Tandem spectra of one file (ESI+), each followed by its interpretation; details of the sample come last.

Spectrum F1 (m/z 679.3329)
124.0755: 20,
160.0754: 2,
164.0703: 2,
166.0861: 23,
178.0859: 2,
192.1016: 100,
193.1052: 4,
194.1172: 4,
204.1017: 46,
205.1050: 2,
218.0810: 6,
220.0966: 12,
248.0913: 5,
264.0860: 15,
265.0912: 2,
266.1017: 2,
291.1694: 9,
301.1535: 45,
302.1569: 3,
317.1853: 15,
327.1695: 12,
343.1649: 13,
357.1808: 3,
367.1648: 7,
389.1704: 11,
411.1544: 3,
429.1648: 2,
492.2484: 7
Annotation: No confident match or formula. Elutes at 4.2 min.

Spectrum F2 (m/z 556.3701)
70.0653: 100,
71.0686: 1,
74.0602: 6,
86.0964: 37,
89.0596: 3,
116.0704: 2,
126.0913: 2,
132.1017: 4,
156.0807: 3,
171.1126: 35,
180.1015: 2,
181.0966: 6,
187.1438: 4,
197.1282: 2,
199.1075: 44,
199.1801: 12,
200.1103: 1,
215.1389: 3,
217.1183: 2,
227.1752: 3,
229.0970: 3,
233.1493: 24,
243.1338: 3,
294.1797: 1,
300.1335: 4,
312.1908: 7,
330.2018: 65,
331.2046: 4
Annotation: Likely formula C27H49N5O7 ([M+H]+, ion C27H50N5O7+). Likely class: Polypeptides. Elutes at 3.3 min.
Peaks:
- 330.2018 = C15H28N3O5+
- 312.1908 = C15H26N3O4+
- 300.1335 = C16H18N3O3+
- 233.1493 = C10H21N2O4+
- 199.1801 = C11H23N2O+
- 199.1075 = C9H15N2O3+
- 181.0966 = C9H13N2O2+
- 171.1126 = C8H15N2O2+
- 86.0964 = C5H12N+
- 74.0602 = C3H8NO+
- 70.0653 = C4H8N+

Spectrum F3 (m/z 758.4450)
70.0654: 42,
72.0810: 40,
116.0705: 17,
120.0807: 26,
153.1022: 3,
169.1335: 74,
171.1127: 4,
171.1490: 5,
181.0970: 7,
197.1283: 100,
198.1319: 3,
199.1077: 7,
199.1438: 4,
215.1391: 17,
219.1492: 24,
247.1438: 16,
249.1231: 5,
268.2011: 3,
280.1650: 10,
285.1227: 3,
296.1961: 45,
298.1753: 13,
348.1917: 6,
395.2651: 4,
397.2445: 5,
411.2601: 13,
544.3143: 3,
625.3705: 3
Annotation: Likely formula C38H59N7O9 ([M+H]+, ion C38H60N7O9+). Likely class: Polypeptides. Elutes at 3.5 min.
Peaks:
- 298.1753 = C14H24N3O4+
- 296.1961 = C15H26N3O3+
- 280.1650 = C14H22N3O3+
- 249.1231 = C13H17N2O3+
- 247.1438 = C14H19N2O2+
- 219.1492 = C13H19N2O+
- 215.1391 = C10H19N2O3+
- 199.1077 = C9H15N2O3+
- 197.1283 = C10H17N2O2+
- 181.0970 = C9H13N2O2+
- 171.1490 = C9H19N2O+
- 171.1127 = C8H15N2O2+
- 169.1335 = C9H17N2O+
- 120.0807 = C8H10N+
- 116.0705 = C5H10NO2+
- 72.0810 = C4H10N+
- 70.0654 = C4H8N+
Chance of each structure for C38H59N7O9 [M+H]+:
- CC(C)C(N)C(=O)NC(Cc1ccccc1)C(=O)NC(C(=O)N1CCCC1C(=O)NC(C(=O)NC(C(=O)N1CCCC1C(=O)O)C(C)C)C(C)C)C(C)O (in silico) 15%
- other 85%

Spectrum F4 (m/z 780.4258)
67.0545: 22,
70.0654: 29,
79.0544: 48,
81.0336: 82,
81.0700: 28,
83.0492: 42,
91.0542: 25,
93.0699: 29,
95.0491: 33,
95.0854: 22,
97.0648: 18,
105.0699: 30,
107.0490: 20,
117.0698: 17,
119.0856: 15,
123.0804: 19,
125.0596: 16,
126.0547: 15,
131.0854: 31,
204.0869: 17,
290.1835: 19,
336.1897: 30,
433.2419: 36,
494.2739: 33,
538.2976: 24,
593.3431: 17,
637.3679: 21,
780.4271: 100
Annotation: Likely formula C38H59N7O9 ([M+Na]+, ion C38H59N7NaO9+). Likely class: Polypeptides. Another ion of the same compound would help confirm this. Elutes at 3.4 min.
Peaks:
- 780.4271 = precursor
- 290.1835 = C14H25N3NaO2+
- 131.0854 = C10H11+
- 126.0547 = C6H8NO2+
- 125.0596 = C7H9O2+
- 123.0804 = C8H11O+
- 119.0856 = C9H11+
- 117.0698 = C9H9+
- 107.0490 = C7H7O+
- 105.0699 = C8H9+
- 97.0648 = C6H9O+
- 95.0854 = C7H11+
- 95.0491 = C6H7O+
- 93.0699 = C7H9+
- 91.0542 = C7H7+
- 83.0492 = C5H7O+
- 81.0700 = C6H9+
- 81.0336 = C5H5O+
- 79.0544 = C6H7+
- 70.0654 = C4H8N+
- 67.0545 = C5H7+

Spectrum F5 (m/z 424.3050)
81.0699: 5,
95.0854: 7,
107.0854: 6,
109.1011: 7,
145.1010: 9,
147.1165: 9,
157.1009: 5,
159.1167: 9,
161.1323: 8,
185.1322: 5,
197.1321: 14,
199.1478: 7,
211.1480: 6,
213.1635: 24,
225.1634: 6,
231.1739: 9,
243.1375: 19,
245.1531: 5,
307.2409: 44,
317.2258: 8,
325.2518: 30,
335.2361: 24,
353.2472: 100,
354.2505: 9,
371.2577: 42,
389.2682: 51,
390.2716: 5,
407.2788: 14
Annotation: [M+NH4]+ of C24H38O5: 3-alpha-7-beta-12-keto, CC(CCC(=O)O)C1CCC2C3C(O)CC4CC(O)CCC4(C)C3CC(=O)C12C, or an isomer much like it. Likely class: Steroids and steroid derivatives. Elutes at 4.1 min.
Peaks:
- 407.2788 = C24H39O5+ (NH3 lost)
- 389.2682 = C24H37O4+ (H2O + NH3 lost)
- 371.2577 = C24H35O3+ (2 H2O + NH3 lost)
- 353.2472 = C24H33O2+ (H9NO3 lost)
- 335.2361 = C24H31O+ (H11NO4 lost)
- 325.2518 = C23H33O+ (CH9NO4 lost)
- 307.2409 = C23H31+
- 231.1739 = C16H23O+
- 225.1634 = C17H21+
- 213.1635 = C16H21+
- 211.1480 = C16H19+
- 199.1478 = C15H19+
- 197.1321 = C15H17+
- 185.1322 = C14H17+
- 161.1323 = C12H17+
- 159.1167 = C12H15+
- 157.1009 = C12H13+
- 147.1165 = C11H15+
- 145.1010 = C11H13+
- 109.1011 = C8H13+
- 107.0854 = C8H11+
- 95.0854 = C7H11+
- 81.0699 = C6H9+
Chance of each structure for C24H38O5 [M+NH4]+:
- 3-alpha-7-beta-12-keto, CC(CCC(=O)O)C1CCC2C3C(O)CC4CC(O)CCC4(C)C3CC(=O)C12C 40%
- other 60%

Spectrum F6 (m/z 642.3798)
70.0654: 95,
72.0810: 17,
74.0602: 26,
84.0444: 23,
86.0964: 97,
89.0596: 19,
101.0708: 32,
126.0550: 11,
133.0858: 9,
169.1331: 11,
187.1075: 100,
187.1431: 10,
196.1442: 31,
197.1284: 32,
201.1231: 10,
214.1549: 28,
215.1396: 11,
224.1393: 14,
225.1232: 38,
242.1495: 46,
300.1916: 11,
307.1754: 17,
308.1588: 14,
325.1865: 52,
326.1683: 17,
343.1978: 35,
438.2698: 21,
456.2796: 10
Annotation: Likely formula C29H51N7O9 ([M+H]+, ion C29H52N7O9+). Likely class: Carboxylic acids and derivatives. Elutes at 3.0 min.
Peaks:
- 456.2796 = C21H38N5O6+
- 343.1978 = C15H27N4O5+
- 242.1495 = C11H20N3O3+
- 225.1232 = C11H17N2O3+
- 224.1393 = C11H18N3O2+
- 215.1396 = C10H19N2O3+
- 214.1549 = C10H20N3O2+
- 201.1231 = C9H17N2O3+
- 197.1284 = C10H17N2O2+
- 196.1442 = C10H18N3O+
- 187.1431 = C9H19N2O2+
- 187.1075 = C8H15N2O3+
- 169.1331 = C9H17N2O+
- 133.0858 = C6H13O3+
- 126.0550 = C6H8NO2+
- 101.0708 = C4H9N2O+
- 89.0596 = C4H9O2+
- 86.0964 = C5H12N+
- 84.0444 = C4H6NO+
- 74.0602 = C3H8NO+
- 72.0810 = C4H10N+
- 70.0654 = C4H8N+

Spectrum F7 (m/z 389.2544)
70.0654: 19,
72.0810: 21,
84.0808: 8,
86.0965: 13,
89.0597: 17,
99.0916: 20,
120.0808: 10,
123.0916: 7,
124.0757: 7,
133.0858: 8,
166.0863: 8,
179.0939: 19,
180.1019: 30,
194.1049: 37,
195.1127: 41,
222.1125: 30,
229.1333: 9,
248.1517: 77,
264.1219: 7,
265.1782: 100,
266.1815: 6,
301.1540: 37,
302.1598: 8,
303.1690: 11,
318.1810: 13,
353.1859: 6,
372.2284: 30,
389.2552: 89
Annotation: Best ion formula, uncertain: C21H33N4O3+. Another ion of the same compound would help confirm this. Elutes at 3.5 min.
Peaks:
- 389.2552 = precursor
- 372.2284 = C21H30N3O3+ (NH3 lost)
- 318.1810 = C17H24N3O3+ (C4H9N lost)
- 303.1690 = C17H23N2O3+ (C4H10N2 lost)
- 301.1540 = C17H21N2O3+ (C4H12N2 lost)
- 265.1782 = C14H23N3O2+•
- 248.1517 = C14H20N2O2+•
- 229.1333 = C14H17N2O+
- 222.1125 = C12H16NO3+
- 195.1127 = C10H15N2O2+
- 194.1049 = C10H14N2O2+•
- 180.1019 = C10H14NO2+
- 179.0939 = C10H13NO2+•
- 166.0863 = C9H12NO2+
- 124.0757 = C7H10NO+
- 123.0916 = C7H11N2+
- 120.0808 = C8H10N+
- 99.0916 = C5H11N2+
- 86.0965 = C5H12N+
- 84.0808 = C5H10N+
- 72.0810 = C4H10N+
- 70.0654 = C4H8N+

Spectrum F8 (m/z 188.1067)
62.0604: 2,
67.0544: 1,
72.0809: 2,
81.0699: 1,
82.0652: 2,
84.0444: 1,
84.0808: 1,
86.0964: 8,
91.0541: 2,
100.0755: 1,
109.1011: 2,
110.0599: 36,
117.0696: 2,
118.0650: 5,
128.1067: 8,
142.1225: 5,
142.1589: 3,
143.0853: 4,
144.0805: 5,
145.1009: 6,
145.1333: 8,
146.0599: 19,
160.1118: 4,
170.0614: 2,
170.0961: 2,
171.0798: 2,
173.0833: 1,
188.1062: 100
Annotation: Composition C12H14NO+; not identified further. Elutes at 3.8 min.
Peaks:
- 188.1062 = precursor
- 171.0798 = C12H11O+ (NH3 lost)
- 170.0961 = C12H12N+ (H2O lost)
- 160.1118 = C11H14N+ (CO lost)
- 146.0599 = C9H8NO+ (C3H6 lost)
- 145.1009 = C11H13+ (HNCO lost)
- 144.0805 = C10H10N+ (C2H4O lost)
- 143.0853 = C11H11+ (CH3NO lost)
- 118.0650 = C8H8N+ (C4H6O lost)
- 117.0696 = C9H9+ (C3H5NO lost)
- 110.0599 = C6H8NO+ (C6H6 lost)
- 91.0541 = C7H7+ (C5H7NO lost)
- 82.0652 = C5H8N+
- 72.0809 = C4H10N+
- 62.0604 = C2H8NO+

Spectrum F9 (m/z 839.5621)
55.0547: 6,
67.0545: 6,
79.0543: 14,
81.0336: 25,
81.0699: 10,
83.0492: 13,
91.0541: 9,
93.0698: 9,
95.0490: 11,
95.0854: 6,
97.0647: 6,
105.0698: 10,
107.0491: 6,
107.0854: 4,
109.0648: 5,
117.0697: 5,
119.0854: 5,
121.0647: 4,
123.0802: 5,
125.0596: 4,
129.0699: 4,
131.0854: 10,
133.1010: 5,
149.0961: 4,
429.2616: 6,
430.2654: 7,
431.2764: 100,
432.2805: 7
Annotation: Composition C48H80NaO10+; not identified further. Elutes at 4.3 min.
Peaks:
- 431.2764 = C24H40NaO5+
- 149.0961 = C10H13O+
- 133.1010 = C10H13+
- 131.0854 = C10H11+
- 123.0802 = C8H11O+
- 119.0854 = C9H11+
- 117.0697 = C9H9+
- 109.0648 = C7H9O+
- 107.0854 = C8H11+
- 107.0491 = C7H7O+
- 105.0698 = C8H9+
- 97.0647 = C6H9O+
- 95.0854 = C7H11+
- 95.0490 = C6H7O+
- 93.0698 = C7H9+
- 91.0541 = C7H7+
- 83.0492 = C5H7O+
- 81.0699 = C6H9+
- 81.0336 = C5H5O+
- 79.0543 = C6H7+
- 67.0545 = C5H7+
- 55.0547 = C4H7+

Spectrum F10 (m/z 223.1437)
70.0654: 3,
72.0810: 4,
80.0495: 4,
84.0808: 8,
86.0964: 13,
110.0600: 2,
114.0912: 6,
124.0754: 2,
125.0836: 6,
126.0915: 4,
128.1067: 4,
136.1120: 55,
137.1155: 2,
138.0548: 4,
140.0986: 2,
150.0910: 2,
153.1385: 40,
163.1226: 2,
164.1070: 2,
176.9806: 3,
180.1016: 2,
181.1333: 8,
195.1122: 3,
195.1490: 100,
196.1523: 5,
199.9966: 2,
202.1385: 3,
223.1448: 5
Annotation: Composition C12H19N2O2+; not identified further. Likely class: Organooxygen compounds. Elutes at 3.3 min.
Peaks:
- 223.1448 = precursor
- 195.1490 = C11H19N2O+ (CO lost)
- 181.1333 = C10H17N2O+ (C2H2O lost)
- 153.1385 = C9H17N2+ (C3H2O2 lost)
- 138.0548 = C7H8NO2+ (C5H11N lost)
- 136.1120 = C9H14N+ (C3H5NO2 lost)
- 114.0912 = C6H12NO+
- 86.0964 = C5H12N+
- 84.0808 = C5H10N+
- 80.0495 = C5H6N+
- 72.0810 = C4H10N+

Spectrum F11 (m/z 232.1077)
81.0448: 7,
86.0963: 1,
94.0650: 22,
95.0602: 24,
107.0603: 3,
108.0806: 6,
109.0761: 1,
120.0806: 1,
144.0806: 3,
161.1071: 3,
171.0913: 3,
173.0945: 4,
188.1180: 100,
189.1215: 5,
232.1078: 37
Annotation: Composition C12H14N3O2+; not identified further. Elutes at 3.1 min.
Peaks:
- 232.1078 = precursor
- 188.1180 = C11H14N3+ (CO2 lost)
- 108.0806 = C7H10N+
- 95.0602 = C5H7N2+
- 94.0650 = C6H8N+
- 81.0448 = C4H5N2+

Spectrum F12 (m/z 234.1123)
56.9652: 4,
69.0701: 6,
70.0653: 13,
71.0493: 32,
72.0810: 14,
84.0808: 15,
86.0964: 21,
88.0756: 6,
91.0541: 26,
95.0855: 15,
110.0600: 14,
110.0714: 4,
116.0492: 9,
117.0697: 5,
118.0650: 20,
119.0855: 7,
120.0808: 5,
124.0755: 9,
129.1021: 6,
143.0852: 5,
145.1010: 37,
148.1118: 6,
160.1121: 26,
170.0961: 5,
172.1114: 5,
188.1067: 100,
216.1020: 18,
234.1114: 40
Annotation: Likely formula C13H15NO3 ([M+H]+, ion C13H16NO3+). Elutes at 3.4 min.
Peaks:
- 234.1114 = precursor
- 216.1020 = C13H14NO2+ (H2O lost)
- 188.1067 = C12H14NO+ (CH2O2 lost)
- 172.1114 = C12H14N+ (CH2O3 lost)
- 170.0961 = C12H12N+ (CH2O2 + H2O lost)
- 160.1121 = C11H14N+ (C2H2O3 lost)
- 148.1118 = C10H14N+ (C3H2O3 lost)
- 145.1010 = C11H13+ (C2H3NO3 lost)
- 143.0852 = C11H11+ (C2H5NO3 lost)
- 124.0755 = C7H10NO+
- 120.0808 = C8H10N+
- 119.0855 = C9H11+
- 118.0650 = C8H8N+
- 117.0697 = C9H9+
- 116.0492 = C8H6N+
- 110.0600 = C6H8NO+
- 95.0855 = C7H11+
- 91.0541 = C7H7+
- 88.0756 = C4H10NO+
- 86.0964 = C5H12N+
- 84.0808 = C5H10N+
- 72.0810 = C4H10N+
- 71.0493 = C4H7O+
- 70.0653 = C4H8N+
- 69.0701 = C5H9+

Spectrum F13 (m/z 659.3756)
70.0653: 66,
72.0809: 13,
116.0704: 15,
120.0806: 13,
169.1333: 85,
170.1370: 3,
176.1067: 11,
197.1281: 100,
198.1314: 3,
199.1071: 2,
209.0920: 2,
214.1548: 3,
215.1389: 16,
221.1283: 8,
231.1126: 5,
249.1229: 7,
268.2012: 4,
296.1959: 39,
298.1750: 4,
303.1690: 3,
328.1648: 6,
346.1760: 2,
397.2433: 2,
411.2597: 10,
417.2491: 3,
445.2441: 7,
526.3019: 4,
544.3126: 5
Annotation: Likely formula C33H50N6O8 ([M+H]+, ion C33H51N6O8+). Likely class: Polypeptides. Elutes at 3.2 min.
Peaks:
- 544.3126 = C28H42N5O6+
- 526.3019 = C28H40N5O5+
- 445.2441 = C23H33N4O5+
- 411.2597 = C20H35N4O5+
- 328.1648 = C18H22N3O3+
- 296.1959 = C15H26N3O3+
- 249.1229 = C13H17N2O3+
- 231.1126 = C13H15N2O2+
- 221.1283 = C12H17N2O2+
- 215.1389 = C10H19N2O3+
- 197.1281 = C10H17N2O2+
- 176.1067 = C11H14NO+
- 169.1333 = C9H17N2O+
- 120.0806 = C8H10N+
- 116.0704 = C5H10NO2+
- 72.0809 = C4H10N+
- 70.0653 = C4H8N+

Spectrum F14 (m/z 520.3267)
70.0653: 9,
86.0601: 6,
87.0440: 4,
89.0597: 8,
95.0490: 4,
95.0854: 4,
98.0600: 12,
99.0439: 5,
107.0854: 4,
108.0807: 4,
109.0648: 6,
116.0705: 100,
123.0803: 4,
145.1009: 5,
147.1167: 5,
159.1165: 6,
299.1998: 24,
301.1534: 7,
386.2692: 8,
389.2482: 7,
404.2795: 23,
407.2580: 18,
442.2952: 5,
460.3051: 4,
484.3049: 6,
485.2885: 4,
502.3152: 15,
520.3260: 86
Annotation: Composition C29H46NO7+; not identified further. Elutes at 4.1 min.
Peaks:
- 520.3260 = precursor
- 502.3152 = C29H44NO6+ (H2O lost)
- 485.2885 = C29H41O6+ (H2O + NH3 lost)
- 484.3049 = C29H42NO5+ (2 H2O lost)
- 460.3051 = C27H42NO5+ (C2H4O2 lost)
- 442.2952 = C27H40NO4+ (C2H6O3 lost)
- 407.2580 = C27H35O3+
- 404.2795 = C24H38NO4+
- 389.2482 = C27H33O2+
- 386.2692 = C24H36NO3+
- 299.1998 = C20H27O2+
- 159.1165 = C12H15+
- 147.1167 = C11H15+
- 145.1009 = C11H13+
- 123.0803 = C8H11O+
- 116.0705 = C5H10NO2+
- 109.0648 = C7H9O+
- 107.0854 = C8H11+
- 99.0439 = C5H7O2+
- 98.0600 = C5H8NO+
- 95.0854 = C7H11+
- 95.0490 = C6H7O+
- 87.0440 = C4H7O2+
- 86.0601 = C4H8NO+
- 70.0653 = C4H8N+

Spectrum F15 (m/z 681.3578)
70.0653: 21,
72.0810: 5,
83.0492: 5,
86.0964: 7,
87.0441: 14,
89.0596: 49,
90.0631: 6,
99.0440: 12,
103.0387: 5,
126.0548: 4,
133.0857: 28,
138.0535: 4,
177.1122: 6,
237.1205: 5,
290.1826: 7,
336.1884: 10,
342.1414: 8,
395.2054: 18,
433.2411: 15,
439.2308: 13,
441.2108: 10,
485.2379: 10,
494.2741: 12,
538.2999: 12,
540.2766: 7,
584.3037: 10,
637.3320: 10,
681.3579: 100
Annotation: Likely formula C33H50N6O8 ([M+Na]+, ion C33H50N6NaO8+). Likely class: Polypeptides. Another ion of the same compound would help confirm this. Elutes at 3.2 min.
Peaks:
- 681.3579 = precursor
- 584.3037 = C28H43N5NaO7+ (C5H7NO lost)
- 540.2766 = C26H39N5NaO6+
- 237.1205 = C10H18N2NaO3+
- 126.0548 = C6H8NO2+
- 103.0387 = C4H7O3+
- 99.0440 = C5H7O2+
- 87.0441 = C4H7O2+
- 86.0964 = C5H12N+
- 83.0492 = C5H7O+
- 72.0810 = C4H10N+
- 70.0653 = C4H8N+

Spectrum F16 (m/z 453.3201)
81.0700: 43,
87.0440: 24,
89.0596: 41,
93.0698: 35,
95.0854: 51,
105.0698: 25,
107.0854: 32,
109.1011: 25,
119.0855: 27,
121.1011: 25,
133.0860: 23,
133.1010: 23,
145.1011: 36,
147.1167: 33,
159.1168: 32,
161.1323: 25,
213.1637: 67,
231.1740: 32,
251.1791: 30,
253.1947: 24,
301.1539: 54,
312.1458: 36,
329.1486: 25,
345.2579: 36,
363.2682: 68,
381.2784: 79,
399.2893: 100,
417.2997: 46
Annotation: Likely formula C26H44O6 ([M+H]+, ion C26H45O6+). Likely class: Steroids and steroid derivatives. Elutes at 4.1 min.
Peaks:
- 417.2997 = C26H41O4+ (2 H2O lost)
- 399.2893 = C26H39O3+ (3 H2O lost)
- 381.2784 = C26H37O2+ (H8O4 lost)
- 363.2682 = C26H35O+ (H10O5 lost)
- 231.1740 = C16H23O+
- 213.1637 = C16H21+
- 161.1323 = C12H17+
- 159.1168 = C12H15+
- 147.1167 = C11H15+
- 145.1011 = C11H13+
- 133.1010 = C10H13+
- 121.1011 = C9H13+
- 119.0855 = C9H11+
- 109.1011 = C8H13+
- 107.0854 = C8H11+
- 105.0698 = C8H9+
- 95.0854 = C7H11+
- 93.0698 = C7H9+
- 87.0440 = C4H7O2+
- 81.0700 = C6H9+

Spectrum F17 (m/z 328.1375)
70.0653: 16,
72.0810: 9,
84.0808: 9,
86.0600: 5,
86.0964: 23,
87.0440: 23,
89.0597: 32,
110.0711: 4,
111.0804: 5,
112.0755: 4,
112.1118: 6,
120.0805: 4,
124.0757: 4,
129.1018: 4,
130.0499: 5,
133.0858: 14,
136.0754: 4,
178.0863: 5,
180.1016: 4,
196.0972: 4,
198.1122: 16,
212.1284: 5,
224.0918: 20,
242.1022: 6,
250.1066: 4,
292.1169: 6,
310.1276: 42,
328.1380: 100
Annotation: Level 4: C15H21NO7 | [M+H]+. Elutes at 3.0 min.
Peaks:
- 328.1380 = precursor
- 310.1276 = C15H20NO6+ (H2O lost)
- 292.1169 = C15H18NO5+ (2 H2O lost)
- 250.1066 = C13H16NO4+ (C2H6O3 lost)
- 242.1022 = C11H16NO5+ (C4H6O2 lost)
- 224.0918 = C11H14NO4+
- 212.1284 = C11H18NO3+
- 198.1122 = C10H16NO3+
- 196.0972 = C10H14NO3+
- 180.1016 = C10H14NO2+
- 178.0863 = C10H12NO2+
- 136.0754 = C8H10NO+
- 133.0858 = C6H13O3+
- 130.0499 = C5H8NO3+
- 124.0757 = C7H10NO+
- 120.0805 = C8H10N+
- 112.1118 = C7H14N+
- 112.0755 = C6H10NO+
- 111.0804 = C7H11O+
- 89.0597 = C4H9O2+
- 87.0440 = C4H7O2+
- 86.0964 = C5H12N+
- 86.0600 = C4H8NO+
- 84.0808 = C5H10N+
- 72.0810 = C4H10N+
- 70.0653 = C4H8N+

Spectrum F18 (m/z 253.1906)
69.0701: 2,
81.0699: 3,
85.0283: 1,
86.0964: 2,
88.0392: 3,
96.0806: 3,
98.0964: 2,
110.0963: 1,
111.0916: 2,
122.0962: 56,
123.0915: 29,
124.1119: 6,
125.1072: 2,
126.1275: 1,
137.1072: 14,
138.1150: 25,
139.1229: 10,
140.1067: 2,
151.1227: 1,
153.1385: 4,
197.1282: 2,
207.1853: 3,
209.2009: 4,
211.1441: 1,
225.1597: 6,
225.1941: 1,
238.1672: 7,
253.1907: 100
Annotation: Likely formula C14H24N2O2 ([M+H]+, ion C14H25N2O2+). Likely class: Carboxylic acids and derivatives. Elutes at 3.7 min.
Peaks:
- 253.1907 = precursor
- 238.1672 = C13H22N2O2+•
- 225.1597 = C12H21N2O2+ (C2H4 lost)
- 209.2009 = C13H25N2+ (CO2 lost)
- 207.1853 = C13H23N2+ (CH2O2 lost)
- 153.1385 = C9H17N2+
- 139.1229 = C8H15N2+
- 137.1072 = C8H13N2+
- 124.1119 = C8H14N+
- 123.0915 = C7H11N2+
- 122.0962 = C8H12N+
- 96.0806 = C6H10N+
- 88.0392 = C3H6NO2+
- 81.0699 = C6H9+

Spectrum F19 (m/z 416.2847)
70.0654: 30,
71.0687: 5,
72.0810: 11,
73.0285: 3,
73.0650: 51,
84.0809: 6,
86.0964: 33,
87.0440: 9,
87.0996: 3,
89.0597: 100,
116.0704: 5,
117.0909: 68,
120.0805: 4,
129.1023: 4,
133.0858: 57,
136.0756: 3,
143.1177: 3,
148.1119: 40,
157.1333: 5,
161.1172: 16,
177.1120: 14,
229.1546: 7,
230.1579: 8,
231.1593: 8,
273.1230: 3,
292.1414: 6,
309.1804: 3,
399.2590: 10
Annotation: Composition C18H42NO9+; not identified further. Likely class: Organooxygen compounds. Elutes at 3.1 min.
Peaks:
- 399.2590 = C18H39O9+ (NH3 lost)
- 177.1120 = C8H17O4+
- 161.1172 = C8H17O3+
- 133.0858 = C6H13O3+
- 117.0909 = C6H13O2+
- 89.0597 = C4H9O2+
- 87.0440 = C4H7O2+
- 73.0650 = C4H9O+

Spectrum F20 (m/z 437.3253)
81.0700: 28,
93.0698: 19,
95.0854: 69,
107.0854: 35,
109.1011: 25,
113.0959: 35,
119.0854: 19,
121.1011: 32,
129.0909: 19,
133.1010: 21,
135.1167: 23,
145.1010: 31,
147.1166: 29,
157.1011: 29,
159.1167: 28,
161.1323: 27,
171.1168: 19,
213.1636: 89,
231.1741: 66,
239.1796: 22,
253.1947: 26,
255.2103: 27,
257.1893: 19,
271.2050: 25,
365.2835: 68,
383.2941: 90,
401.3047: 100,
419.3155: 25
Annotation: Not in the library, but it fragments like cholic acid (CC(CCC(=O)O)C1CCC2C3C(O)CC4CC(O)CCC4(C)C3CC(O)C12C) offset by +28.0313 = +C2H4. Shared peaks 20, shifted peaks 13. Formula C26H44O5, [M+H]+. The formula is firmer than the structure. Elutes at 4.2 min.
Peaks:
- 401.3047 = C26H41O3+ (2 H2O lost)
- 383.2941 = C26H39O2+ (3 H2O lost)
- 365.2835 = C26H37O+ (H8O4 lost)
- 239.1796 = C18H23+
- 231.1741 = C16H23O+
- 213.1636 = C16H21+
- 171.1168 = C13H15+
- 161.1323 = C12H17+
- 159.1167 = C12H15+
- 157.1011 = C12H13+
- 147.1166 = C11H15+
- 145.1010 = C11H13+
- 135.1167 = C10H15+
- 133.1010 = C10H13+
- 121.1011 = C9H13+
- 119.0854 = C9H11+
- 109.1011 = C8H13+
- 107.0854 = C8H11+
- 95.0854 = C7H11+
- 93.0698 = C7H9+

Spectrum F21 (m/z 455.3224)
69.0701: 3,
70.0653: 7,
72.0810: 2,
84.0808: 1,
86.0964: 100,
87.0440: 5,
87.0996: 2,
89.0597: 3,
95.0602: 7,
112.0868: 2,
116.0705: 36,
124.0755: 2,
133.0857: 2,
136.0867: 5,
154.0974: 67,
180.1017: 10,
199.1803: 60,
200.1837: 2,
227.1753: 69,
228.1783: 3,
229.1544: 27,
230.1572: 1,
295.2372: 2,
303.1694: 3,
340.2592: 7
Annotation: Likely formula C23H42N4O5 ([M+H]+, ion C23H43N4O5+). Elutes at 3.3 min.
Peaks:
- 340.2592 = C18H34N3O3+
- 229.1544 = C11H21N2O3+
- 227.1753 = C12H23N2O2+
- 199.1803 = C11H23N2O+
- 180.1017 = C10H14NO2+
- 154.0974 = C7H12N3O+
- 136.0867 = C7H10N3+
- 116.0705 = C5H10NO2+
- 95.0602 = C5H7N2+
- 87.0440 = C4H7O2+
- 86.0964 = C5H12N+
- 70.0653 = C4H8N+

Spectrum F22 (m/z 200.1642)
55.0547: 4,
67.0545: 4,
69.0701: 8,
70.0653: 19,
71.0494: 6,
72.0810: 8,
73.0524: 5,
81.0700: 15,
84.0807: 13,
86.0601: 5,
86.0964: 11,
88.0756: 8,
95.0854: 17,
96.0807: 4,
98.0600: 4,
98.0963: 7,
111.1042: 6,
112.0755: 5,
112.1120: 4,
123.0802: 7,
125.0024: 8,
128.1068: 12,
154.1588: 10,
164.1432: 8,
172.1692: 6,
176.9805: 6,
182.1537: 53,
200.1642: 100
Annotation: Composition C11H22NO2+; not identified further. Elutes at 3.7 min.
Peaks:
- 200.1642 = precursor
- 182.1537 = C11H20NO+ (H2O lost)
- 172.1692 = C10H22NO+ (CO lost)
- 164.1432 = C11H18N+ (2 H2O lost)
- 154.1588 = C10H20N+ (CH2O2 lost)
- 128.1068 = C7H14NO+ (C4H8O lost)
- 123.0802 = C8H11O+ (C3H11NO lost)
- 112.1120 = C7H14N+ (C4H8O2 lost)
- 112.0755 = C6H10NO+ (C5H12O lost)
- 98.0963 = C6H12N+
- 98.0600 = C5H8NO+
- 96.0807 = C6H10N+
- 95.0854 = C7H11+
- 88.0756 = C4H10NO+
- 86.0964 = C5H12N+
- 86.0601 = C4H8NO+
- 84.0807 = C5H10N+
- 81.0700 = C6H9+
- 72.0810 = C4H10N+
- 71.0494 = C4H7O+
- 70.0653 = C4H8N+
- 69.0701 = C5H9+
- 67.0545 = C5H7+
- 55.0547 = C4H7+

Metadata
Organism or sample type: Homo sapiens
Acquired on: Q Exactive
Study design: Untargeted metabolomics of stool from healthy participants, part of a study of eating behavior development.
Material: stool
Clinical group: healthy
Extract: ethanol-water (9:1)
Method: C18 RP-UHPLC, Q Exactive, positive mode
Title: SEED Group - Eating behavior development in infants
Keywords: Metabolomics
MassIVE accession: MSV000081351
